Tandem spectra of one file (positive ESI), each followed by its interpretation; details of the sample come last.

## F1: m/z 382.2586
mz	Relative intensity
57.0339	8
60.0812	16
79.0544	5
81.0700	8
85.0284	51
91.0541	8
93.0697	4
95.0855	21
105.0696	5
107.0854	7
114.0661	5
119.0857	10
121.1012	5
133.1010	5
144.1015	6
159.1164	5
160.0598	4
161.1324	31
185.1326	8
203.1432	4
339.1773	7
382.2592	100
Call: [M+H]+ of CAR 14:3;O, C21H35NO5 (rule-based lipid annotation). Elutes at 3.9 min.

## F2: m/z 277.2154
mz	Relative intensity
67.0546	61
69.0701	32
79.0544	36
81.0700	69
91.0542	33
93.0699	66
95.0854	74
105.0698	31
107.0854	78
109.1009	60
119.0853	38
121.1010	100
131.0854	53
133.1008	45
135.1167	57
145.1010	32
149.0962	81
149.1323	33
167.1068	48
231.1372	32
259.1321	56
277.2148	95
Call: The ion is C18H29O2+. Elutes at 3.9 min.

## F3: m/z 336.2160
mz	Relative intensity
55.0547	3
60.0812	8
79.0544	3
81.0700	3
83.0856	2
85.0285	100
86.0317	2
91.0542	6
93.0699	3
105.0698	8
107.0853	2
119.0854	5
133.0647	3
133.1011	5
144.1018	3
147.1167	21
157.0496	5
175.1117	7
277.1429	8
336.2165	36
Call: The ion is C19H30NO4+. Likely class: Fatty Acyls. Elutes at 4.0 min.

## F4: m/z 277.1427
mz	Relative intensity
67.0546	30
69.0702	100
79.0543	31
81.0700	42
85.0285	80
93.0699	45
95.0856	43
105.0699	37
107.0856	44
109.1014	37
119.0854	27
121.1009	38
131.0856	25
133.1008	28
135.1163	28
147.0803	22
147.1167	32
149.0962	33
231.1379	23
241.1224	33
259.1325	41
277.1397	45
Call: The ion is best explained as C16H21O4+. Elutes at 4.0 min.

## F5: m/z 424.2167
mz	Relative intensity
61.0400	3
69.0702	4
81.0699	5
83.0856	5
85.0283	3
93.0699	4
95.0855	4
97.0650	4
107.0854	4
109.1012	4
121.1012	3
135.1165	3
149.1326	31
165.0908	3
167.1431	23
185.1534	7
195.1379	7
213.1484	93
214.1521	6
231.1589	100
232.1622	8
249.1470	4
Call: Ion C18H34NO10+, likely [M+NH4]+ of C18H30O10; structure open. Elutes at 4.0 min.

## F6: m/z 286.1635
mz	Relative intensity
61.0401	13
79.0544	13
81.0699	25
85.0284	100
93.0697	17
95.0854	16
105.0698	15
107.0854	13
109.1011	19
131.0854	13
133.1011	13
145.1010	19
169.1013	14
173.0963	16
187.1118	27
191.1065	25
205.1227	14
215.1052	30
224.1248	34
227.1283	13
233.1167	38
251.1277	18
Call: [M+H]+ of CAR 7:2;O, C14H23NO5 (rule-based lipid annotation). Elutes at 4.0 min.

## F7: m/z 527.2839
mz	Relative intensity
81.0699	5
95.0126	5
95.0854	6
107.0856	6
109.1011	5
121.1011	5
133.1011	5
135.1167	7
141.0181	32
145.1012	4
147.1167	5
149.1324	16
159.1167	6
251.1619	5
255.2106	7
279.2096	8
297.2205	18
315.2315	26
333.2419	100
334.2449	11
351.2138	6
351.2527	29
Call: Ion C27H43O10+, likely [M+H]+ of C27H42O10; structure open. Likely class: Steroids and steroid derivatives. Elutes at 4.0 min.
Structure candidates for C27H42O10 [M+H]+, most likely first: CC12CC(=O)C3C(CCC4CC(OC5OC(C(=O)O)C(O)C(O)C5O)CCC43C)C1CCC2C(O)CO (0.08) | CC12CCC(O)CC1CCC1C2CCC2(C)C1CCC2(O)C(=O)COC1OC(C(=O)O)C(O)C(O)C1O (0.04) | other (0.88)

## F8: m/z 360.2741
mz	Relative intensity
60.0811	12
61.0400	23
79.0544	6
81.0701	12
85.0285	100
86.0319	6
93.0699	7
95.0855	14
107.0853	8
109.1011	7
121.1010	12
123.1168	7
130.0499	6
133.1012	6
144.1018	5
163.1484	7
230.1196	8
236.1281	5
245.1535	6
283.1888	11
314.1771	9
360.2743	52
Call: Lipid: CAR 12:0;O (C19H37NO5, [M+H]+). Only the carbons, unsaturation and extra oxygens of the chain are known. Elutes at 4.0 min.

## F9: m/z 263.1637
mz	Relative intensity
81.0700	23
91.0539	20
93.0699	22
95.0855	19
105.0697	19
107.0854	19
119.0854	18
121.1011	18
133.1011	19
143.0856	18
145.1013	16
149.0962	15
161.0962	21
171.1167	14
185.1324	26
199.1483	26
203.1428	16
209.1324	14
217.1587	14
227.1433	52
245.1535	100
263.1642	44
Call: The ion is C16H23O3+. Elutes at 4.0 min.

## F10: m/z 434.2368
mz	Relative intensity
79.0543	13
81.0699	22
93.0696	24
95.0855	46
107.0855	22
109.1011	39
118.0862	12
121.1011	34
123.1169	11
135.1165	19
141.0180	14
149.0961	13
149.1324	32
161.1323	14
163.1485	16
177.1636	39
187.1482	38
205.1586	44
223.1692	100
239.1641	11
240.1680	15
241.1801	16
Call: Ion C20H36NO9+, likely [M+NH4]+ of C20H32O9; structure open. Elutes at 4.0 min.

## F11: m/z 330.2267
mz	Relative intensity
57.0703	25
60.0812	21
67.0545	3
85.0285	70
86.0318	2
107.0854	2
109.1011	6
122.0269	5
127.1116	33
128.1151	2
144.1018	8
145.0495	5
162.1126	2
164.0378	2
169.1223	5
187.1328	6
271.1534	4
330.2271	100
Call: Level 3: CAR 10:1;O | C17H31NO5 | [M+H]+. Elutes at 4.0 min.

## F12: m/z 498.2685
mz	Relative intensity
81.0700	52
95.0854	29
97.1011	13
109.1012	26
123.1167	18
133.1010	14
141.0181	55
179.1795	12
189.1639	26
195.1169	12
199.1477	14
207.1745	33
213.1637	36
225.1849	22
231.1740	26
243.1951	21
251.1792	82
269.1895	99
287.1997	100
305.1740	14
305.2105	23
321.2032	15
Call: Ion C25H40NO9+, likely [M+NH4]+ of C25H36O9; structure open. Likely class: Steroids and steroid derivatives. Elutes at 4.0 min.

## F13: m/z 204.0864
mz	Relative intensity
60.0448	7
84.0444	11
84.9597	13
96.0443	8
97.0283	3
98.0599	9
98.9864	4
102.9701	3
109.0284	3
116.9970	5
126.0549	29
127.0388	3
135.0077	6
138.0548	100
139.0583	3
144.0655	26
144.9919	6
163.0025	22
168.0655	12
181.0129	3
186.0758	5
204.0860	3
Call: The ion is C8H14NO5+. Likely class: Organooxygen compounds. Elutes at 4.0 min.

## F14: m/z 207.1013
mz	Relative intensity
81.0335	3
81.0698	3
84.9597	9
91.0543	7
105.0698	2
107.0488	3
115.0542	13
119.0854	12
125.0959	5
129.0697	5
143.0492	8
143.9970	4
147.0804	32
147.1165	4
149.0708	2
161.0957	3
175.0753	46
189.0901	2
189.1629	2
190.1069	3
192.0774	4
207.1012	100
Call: The ion is C12H15O3+. Elutes at 4.0 min.
Structure candidates for C12H16O4 [M+H-H2O]+, most likely first: COc1cc(C=CC(C)O)cc(OC)c1O (in silico) (0.13) | other (0.87)

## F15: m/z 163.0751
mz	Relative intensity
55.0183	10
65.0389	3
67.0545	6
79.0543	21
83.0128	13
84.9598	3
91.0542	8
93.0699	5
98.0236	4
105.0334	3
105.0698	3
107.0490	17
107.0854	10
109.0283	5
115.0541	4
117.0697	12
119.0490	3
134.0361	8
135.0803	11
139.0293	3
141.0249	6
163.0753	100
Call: The ion is C10H11O2+. Elutes at 4.1 min.

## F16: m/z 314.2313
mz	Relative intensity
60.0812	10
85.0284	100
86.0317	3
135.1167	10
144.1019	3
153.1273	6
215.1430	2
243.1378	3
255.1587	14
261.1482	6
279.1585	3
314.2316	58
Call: Level 3: CAR 10:1 | C17H31NO4 | [M+H]+. Elutes at 4.1 min.

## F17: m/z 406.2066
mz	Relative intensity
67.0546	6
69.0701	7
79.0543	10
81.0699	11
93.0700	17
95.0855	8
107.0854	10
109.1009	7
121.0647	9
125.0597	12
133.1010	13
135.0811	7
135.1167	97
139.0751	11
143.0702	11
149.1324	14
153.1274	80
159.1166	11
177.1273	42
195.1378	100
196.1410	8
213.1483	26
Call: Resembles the [M+NH4]+ spectrum of 2-[2-[(Z)-pent-2-enyl]-3-[3,4,5-trihydroxy-6-(hydroxymethyl)oxan-2-yl]oxycyclopentyl]acetic acid (CCC=CCC1C(CC(=O)O)CCC1OC1OC(CO)C(O)C(O)C1O, m/z 392.2279); the precursor differs by +O -H2. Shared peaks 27, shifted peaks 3. So [M+NH4]+ of C18H28O9. Likely change: CH2 oxidized to a carbonyl. The formula is firmer than the structure. Elutes at 4.1 min.

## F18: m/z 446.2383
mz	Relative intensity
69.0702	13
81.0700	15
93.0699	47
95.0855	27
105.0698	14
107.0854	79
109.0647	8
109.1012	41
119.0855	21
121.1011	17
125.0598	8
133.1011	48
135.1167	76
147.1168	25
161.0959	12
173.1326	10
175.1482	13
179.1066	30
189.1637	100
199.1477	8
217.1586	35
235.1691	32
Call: Ion C21H36NO9+, likely [M+NH4]+ of C21H32O9; structure open. Likely class: Prenol lipids. Elutes at 4.1 min.

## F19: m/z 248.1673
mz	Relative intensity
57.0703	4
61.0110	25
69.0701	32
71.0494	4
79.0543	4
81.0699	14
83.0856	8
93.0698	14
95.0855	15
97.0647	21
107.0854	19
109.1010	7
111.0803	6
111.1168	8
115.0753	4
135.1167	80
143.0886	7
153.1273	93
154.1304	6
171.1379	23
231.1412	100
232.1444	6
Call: The ion is C12H26NO2S+. Elutes at 4.1 min.

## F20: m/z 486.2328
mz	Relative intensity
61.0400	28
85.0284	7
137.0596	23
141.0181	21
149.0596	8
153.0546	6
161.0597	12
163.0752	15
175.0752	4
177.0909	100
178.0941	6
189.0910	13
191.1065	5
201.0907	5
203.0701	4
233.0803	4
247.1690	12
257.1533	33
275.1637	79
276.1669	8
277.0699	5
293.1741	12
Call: Ion C23H36NO10+, likely [M+NH4]+ of C23H32O10; structure open. Elutes at 4.1 min.

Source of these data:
Species: Homo sapiens
MS platform: Q Exactive
Study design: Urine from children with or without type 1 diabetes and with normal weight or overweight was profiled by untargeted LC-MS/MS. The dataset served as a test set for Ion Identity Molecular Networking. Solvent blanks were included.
Method: C18 RP-UHPLC, positive mode, Q Exactive
Material: urine
Clinical group: no diabetes, overweight
Dataset: IIN - Seed Urine Data
